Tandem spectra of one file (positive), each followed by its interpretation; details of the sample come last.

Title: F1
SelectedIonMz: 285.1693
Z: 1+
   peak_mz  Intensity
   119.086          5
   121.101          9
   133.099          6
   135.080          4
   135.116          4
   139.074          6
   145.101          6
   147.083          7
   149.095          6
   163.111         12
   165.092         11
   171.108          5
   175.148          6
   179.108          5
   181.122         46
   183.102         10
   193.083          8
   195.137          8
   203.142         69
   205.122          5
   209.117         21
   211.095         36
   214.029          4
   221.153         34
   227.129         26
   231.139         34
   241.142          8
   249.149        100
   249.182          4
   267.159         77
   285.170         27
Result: Composition C15H25O5+; not identified further. Estimated probability 1.00. Retention time: 328 s.
Peak assignments: 119.086: C9H11+; 121.101: C9H13+; 135.080: C9H11O+; 135.116: C10H15+; 145.101: C11H13+; 149.095: C10H13O+; 163.111: C11H15O+; 175.148: C13H19+; 181.122: C11H17O2+; 183.102: C10H15O3+; 195.137: C12H19O2+ loss of C3H6O3; 203.142: C14H19O+ loss of CH6O4; 205.122: C13H17O2+ loss of C2H8O3; 209.117: C12H17O3+ loss of C3H8O2; 211.095: C11H15O4+ loss of C4H10O; 221.153: C14H21O2+ loss of CH2O2 + H2O; 231.139: C15H19O2+ loss of 3 H2O; 241.142: C13H21O4+ loss of C2H4O; 249.149: C15H21O3+ loss of 2 H2O; 267.159: C15H23O4+ loss of H2O; 285.170: C15H25O5+ (precursor)

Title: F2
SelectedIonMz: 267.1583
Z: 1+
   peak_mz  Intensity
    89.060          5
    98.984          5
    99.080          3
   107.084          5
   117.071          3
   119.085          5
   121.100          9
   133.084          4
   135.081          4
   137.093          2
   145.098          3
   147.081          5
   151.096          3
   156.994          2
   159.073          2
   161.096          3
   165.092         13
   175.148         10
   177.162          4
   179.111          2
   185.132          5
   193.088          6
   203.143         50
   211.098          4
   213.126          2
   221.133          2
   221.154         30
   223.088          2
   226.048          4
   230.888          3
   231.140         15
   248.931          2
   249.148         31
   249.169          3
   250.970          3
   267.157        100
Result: Composition C15H23O4+; not identified further. Estimated probability 0.99. Retention time: 339 s.
Peak assignments: 99.080: C6H11O+; 107.084: C8H11+; 119.085: C9H11+; 121.100: C9H13+; 135.081: C9H11O+; 151.096: C6H15O4+; 161.096: C11H13O+; 175.148: C13H19+ loss of C2H4O4; 177.162: C13H21+ loss of C2H2O4; 185.132: C14H17+ loss of CH6O4; 203.143: C14H19O+ loss of CH2O2 + H2O; 213.126: C15H17O+ loss of 3 H2O; 221.154: C14H21O2+ loss of CH2O2; 249.148: C15H21O3+ loss of H2O; 267.157: C15H23O4+ (precursor)

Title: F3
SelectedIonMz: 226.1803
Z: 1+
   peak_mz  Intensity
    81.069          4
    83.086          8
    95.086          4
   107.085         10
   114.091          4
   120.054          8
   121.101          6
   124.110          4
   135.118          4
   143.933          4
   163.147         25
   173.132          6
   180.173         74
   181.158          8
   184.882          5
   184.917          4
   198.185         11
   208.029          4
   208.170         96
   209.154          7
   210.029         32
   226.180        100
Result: Composition C13H24NO2+; not identified further. Estimated probability 0.99. Retention time: 372 s.
Peak assignments: 81.069: C6H9+; 83.086: C6H11+; 95.086: C7H11+; 107.085: C8H11+; 114.091: C6H12NO+; 121.101: C9H13+; 163.147: C12H19+ loss of CH5NO2; 173.132: C13H17+ loss of 2 H2O + NH3; 180.173: C12H22N+ loss of CH2O2; 181.158: C12H21O+ loss of CH3NO; 198.185: C12H24NO+ loss of CO; 208.170: C13H22NO+ loss of H2O; 209.154: C13H21O2+ loss of NH3; 226.180: C13H24NO2+ (precursor)

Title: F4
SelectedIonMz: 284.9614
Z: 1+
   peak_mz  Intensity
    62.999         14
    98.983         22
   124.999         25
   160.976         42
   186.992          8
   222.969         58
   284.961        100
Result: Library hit: Tris(2-chloroethyl) phosphate; C6H12Cl3O4P; [M+H]+; O=P(OCCCl)(OCCCl)OCCCl. Belongs to Organic acids and derivatives > Organic phosphoric acids and derivatives. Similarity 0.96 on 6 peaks. Retention time: 389 s.

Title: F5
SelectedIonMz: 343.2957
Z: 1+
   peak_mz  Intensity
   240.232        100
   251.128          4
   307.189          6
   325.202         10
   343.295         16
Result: Composition C19H39N2O3+; not identified further. Likely class: Carboxylic acids and derivatives. Estimated probability 0.94. Retention time: 406 s.
Peak assignments: 240.232: C15H30NO+; 343.295: C19H39N2O3+ (precursor)

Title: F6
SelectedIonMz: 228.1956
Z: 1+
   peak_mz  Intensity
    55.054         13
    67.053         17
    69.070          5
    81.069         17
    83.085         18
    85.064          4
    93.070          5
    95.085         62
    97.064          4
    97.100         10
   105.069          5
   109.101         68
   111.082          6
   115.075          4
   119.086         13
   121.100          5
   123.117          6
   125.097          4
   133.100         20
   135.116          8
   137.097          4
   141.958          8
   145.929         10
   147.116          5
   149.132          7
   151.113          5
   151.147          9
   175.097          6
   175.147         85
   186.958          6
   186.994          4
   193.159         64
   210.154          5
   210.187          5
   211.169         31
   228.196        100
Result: Composition C13H26NO2+; not identified further. Likely class: Fatty Acyls. Estimated probability 1.00. Retention time: 411 s.
Peak assignments: 55.054: C4H7+; 67.053: C5H7+; 69.070: C5H9+; 81.069: C6H9+; 83.085: C6H11+; 85.064: C5H9O+; 93.070: C7H9+; 95.085: C7H11+; 97.064: C6H9O+; 97.100: C7H13+; 105.069: C8H9+; 109.101: C8H13+; 115.075: C6H11O2+; 119.086: C9H11+; 121.100: C9H13+; 123.117: C9H15+; 133.100: C10H13+ loss of C3H13NO2; 135.116: C10H15+ loss of C3H11NO2; 147.116: C11H15+ loss of C2H11NO2; 149.132: C11H17+ loss of C2H9NO2; 151.147: C11H19+ loss of C2H7NO2; 175.147: C13H19+ loss of 2 H2O + NH3; 193.159: C13H21O+ loss of H2O + NH3; 211.169: C13H23O2+ loss of NH3; 228.196: C13H26NO2+ (precursor)

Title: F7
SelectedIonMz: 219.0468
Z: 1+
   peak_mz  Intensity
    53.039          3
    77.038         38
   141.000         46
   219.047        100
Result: C12H10O2S, seen as [M+H]+; assigned to Diphenylsulfone, O=S(=O)(c1ccccc1)c1ccccc1. Likely class: Benzene and substituted derivatives. Estimated probability 0.90. Retention time: 426 s.
Peak assignments: 53.039: C4H5+; 77.038: C6H5+ phenyl; 141.000: C6H5O2S+ from *S(=O)(=O)c1ccccc1; 219.047: C12H11O2S+ (precursor)
Candidates for C12H10O2S [M+H]+, with the chance of each: Diphenylsulfone, O=S(=O)(c1ccccc1)c1ccccc1 (0.90); not listed (0.10)

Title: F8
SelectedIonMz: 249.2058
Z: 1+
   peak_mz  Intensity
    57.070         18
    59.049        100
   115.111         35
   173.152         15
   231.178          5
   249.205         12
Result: Likely formula C13H28O4 ([M+H]+, ion C13H29O4+). Likely class: Organooxygen compounds. Estimated probability 0.97. Retention time: 434 s.
Peak assignments: 57.070: C4H9+; 59.049: C3H7O+; 115.111: C7H15O+; 173.152: C10H21O2+ loss of C3H8O2; 249.205: C13H29O4+ (precursor)
Candidates for C13H28O4 [M+H]+, with the chance of each: Tri(propylene glycol) butyl ether, CCCCOCC(C)OCC(C)OCC(C)O (0.11); 2-[2-(2-butoxypropoxy)propoxy]propan-1-ol, CCCCOC(C)COC(C)COC(C)CO (0.04); 3-[3-(3-butoxypropoxy)propoxy]propan-1-ol, CCCCOCCCOCCCOCCCO (0.03); not listed (0.82)

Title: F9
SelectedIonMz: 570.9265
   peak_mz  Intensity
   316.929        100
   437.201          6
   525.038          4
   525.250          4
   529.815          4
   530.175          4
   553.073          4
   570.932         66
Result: Not annotated. Retention time: 462 s.

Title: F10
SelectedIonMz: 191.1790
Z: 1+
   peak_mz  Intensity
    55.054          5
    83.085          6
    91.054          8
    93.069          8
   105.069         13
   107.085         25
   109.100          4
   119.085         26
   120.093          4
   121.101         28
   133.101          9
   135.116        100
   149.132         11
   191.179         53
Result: Composition C14H23+; not identified further. Estimated probability 1.00. Retention time: 467 s.
Peak assignments: 55.054: C4H7+; 83.085: C6H11+; 91.054: C7H7+; 93.069: C7H9+ loss of C7H14; 105.069: C8H9+ loss of C6H14; 107.085: C8H11+ loss of C6H12; 109.100: C8H13+ loss of C6H10; 119.085: C9H11+ loss of C5H12; 121.101: C9H13+ loss of C5H10; 133.101: C10H13+ loss of C4H10; 135.116: C10H15+ loss of C4H8; 149.132: C11H17+ loss of C3H6; 191.179: C14H23+ (precursor)

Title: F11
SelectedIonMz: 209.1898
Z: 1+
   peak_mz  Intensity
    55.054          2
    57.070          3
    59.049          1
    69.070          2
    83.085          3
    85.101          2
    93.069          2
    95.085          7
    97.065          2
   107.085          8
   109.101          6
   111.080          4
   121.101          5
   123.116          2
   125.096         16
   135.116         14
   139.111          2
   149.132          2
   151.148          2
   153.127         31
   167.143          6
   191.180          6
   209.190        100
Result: Composition C14H25O+; not identified further. Estimated probability 1.00. Retention time: 468 s.
Peak assignments: 55.054: C4H7+; 57.070: C4H9+; 59.049: C3H7O+; 69.070: C5H9+; 83.085: C6H11+; 85.101: C6H13+; 93.069: C7H9+; 95.085: C7H11+; 97.065: C6H9O+; 107.085: C8H11+; 109.101: C8H13+; 111.080: C7H11O+ loss of C7H14; 121.101: C9H13+ loss of C5H12O; 123.116: C9H15+ loss of C5H10O; 125.096: C8H13O+ loss of C6H12; 135.116: C10H15+ loss of C4H10O; 139.111: C9H15O+ loss of C5H10; 149.132: C11H17+ loss of C3H8O; 151.148: C11H19+ loss of C3H6O; 153.127: C10H17O+ loss of C4H8; 167.143: C11H19O+ loss of C3H6; 191.180: C14H23+ loss of H2O; 209.190: C14H25O+ (precursor)
Candidates for C14H26O2 [M+H-H2O]+, with the chance of each: 2,4,7,9-Tetramethyl-5-decyne-4,7-diol, CC(C)CC(C)(O)C#CC(C)(O)CC(C)C (0.30); not listed (0.70)

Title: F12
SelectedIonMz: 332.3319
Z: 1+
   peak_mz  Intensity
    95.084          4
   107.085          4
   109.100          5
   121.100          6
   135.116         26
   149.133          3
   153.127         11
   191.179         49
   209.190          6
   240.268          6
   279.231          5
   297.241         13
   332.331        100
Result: Composition C23H42N+; not identified further. Estimated probability 0.91. Retention time: 473 s.
Peak assignments: 95.084: C7H11+; 107.085: C8H11+; 109.100: C8H13+; 121.100: C9H13+; 135.116: C10H15+; 149.133: C11H17+; 191.179: C14H23+; 240.268: C16H34N+ loss of C7H8; 332.331: C23H42N+ (precursor)

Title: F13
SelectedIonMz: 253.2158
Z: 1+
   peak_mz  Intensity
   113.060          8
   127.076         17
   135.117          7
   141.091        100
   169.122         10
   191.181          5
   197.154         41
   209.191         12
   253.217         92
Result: Composition C16H29O2+; not identified further. Estimated probability 0.98. Retention time: 477 s.
Peak assignments: 113.060: C6H9O2+; 135.117: C10H15+; 141.091: C8H13O2+; 169.122: C10H17O2+ loss of C6H12; 197.154: C12H21O2+ loss of C4H8; 253.217: C16H29O2+ (precursor)

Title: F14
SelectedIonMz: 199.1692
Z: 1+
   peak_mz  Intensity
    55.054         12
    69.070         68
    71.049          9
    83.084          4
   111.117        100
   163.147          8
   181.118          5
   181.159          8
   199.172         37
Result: Composition C12H23O2+; not identified further. Estimated probability 1.00. Retention time: 484 s.
Peak assignments: 55.054: C4H7+; 69.070: C5H9+; 71.049: C4H7O+; 111.117: C8H15+ loss of C4H8O2; 163.147: C12H19+ loss of 2 H2O; 181.159: C12H21O+ loss of H2O
Candidates for C12H24O3 [M+H-H2O]+, with the chance of each: CC(C)C(=O)OCC(C)(C)C(O)C(C)C (0.16); not listed (0.84)

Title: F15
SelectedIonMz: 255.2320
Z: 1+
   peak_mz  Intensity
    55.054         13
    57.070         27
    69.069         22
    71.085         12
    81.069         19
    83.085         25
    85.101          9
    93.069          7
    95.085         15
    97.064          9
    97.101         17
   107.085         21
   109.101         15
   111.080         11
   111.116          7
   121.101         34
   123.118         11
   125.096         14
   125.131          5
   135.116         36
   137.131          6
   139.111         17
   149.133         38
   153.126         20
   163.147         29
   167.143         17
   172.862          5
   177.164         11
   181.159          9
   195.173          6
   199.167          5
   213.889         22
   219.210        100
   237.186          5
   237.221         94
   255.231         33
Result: Composition C16H31O2+; not identified further. Estimated probability 1.00. Retention time: 501 s.
Peak assignments: 55.054: C4H7+; 57.070: C4H9+; 69.069: C5H9+; 71.085: C5H11+; 81.069: C6H9+; 83.085: C6H11+; 85.101: C6H13+; 93.069: C7H9+; 95.085: C7H11+; 97.064: C6H9O+; 97.101: C7H13+; 107.085: C8H11+; 109.101: C8H13+; 111.080: C7H11O+; 111.116: C8H15+; 121.101: C9H13+; 125.096: C8H13O+; 135.116: C10H15+; 137.131: C10H17+; 139.111: C9H15O+; 153.126: C10H17O+; 167.143: C11H19O+ loss of C5H12O; 177.164: C13H21+ loss of C3H10O2; 195.173: C13H23O+ loss of C3H8O; 219.210: C16H27+ loss of 2 H2O; 237.221: C16H29O+ loss of H2O; 255.231: C16H31O2+ (precursor)

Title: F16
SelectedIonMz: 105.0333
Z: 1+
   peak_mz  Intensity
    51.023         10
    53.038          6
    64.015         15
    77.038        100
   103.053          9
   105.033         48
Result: Composition C7H5O+; not identified further. Estimated probability 0.99. Retention time: 503 s.
Peak assignments: 51.023: C4H3+ loss of C3H2O; 77.038: C6H5+ loss of CO; 105.033: C7H5O+ (precursor)
Candidates for C7H4O [M+H]+, with the chance of each: hept-2-en-4,6-diynal, C#CC#CC=CC=O (0.16); not listed (0.84)

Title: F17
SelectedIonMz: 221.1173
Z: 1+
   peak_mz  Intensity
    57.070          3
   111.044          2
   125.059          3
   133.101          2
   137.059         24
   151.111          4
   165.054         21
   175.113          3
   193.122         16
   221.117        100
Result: Composition C13H17O3+; not identified further. Estimated probability 1.00. Retention time: 511 s.
Peak assignments: 57.070: C4H9+; 111.044: C6H7O2+; 125.059: C7H9O2+ loss of C6H8O; 133.101: C10H13+ loss of C3H4O3; 137.059: C8H9O2+ loss of C5H8O; 151.111: C10H15O+ loss of C3H2O2; 165.054: C9H9O3+ loss of C4H8; 193.122: C12H17O2+ loss of CO; 221.117: C13H17O3+ (precursor)

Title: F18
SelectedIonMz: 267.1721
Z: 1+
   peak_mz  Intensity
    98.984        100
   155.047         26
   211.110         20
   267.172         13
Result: C12H27O4P, seen as [M+H]+; assigned to Tributyl phosphate, CCCCOP(=O)(OCCCC)OCCCC. Likely class: Organic phosphoric acids and derivatives. Estimated probability 0.92. Retention time: 511 s.
Peak assignments: 98.984: H4O4P+; 155.047: C4H12O4P+; 211.110: C8H20O4P+ from *OP(=O)(OCCCC)OCCCC; 267.172: C12H28O4P+ (precursor)
Candidates for C12H27O4P [M+H]+, with the chance of each: Tributyl phosphate, CCCCOP(=O)(OCCCC)OCCCC (0.92); not listed (0.08)

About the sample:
Sample origin: Escherichia coli
Instrument: TripleTOF 6600
Strain: W3110
Time: 5 h (logarithmic phase)
Title: Multi-omics of E coli W3110 microbeMASST submission
Accession: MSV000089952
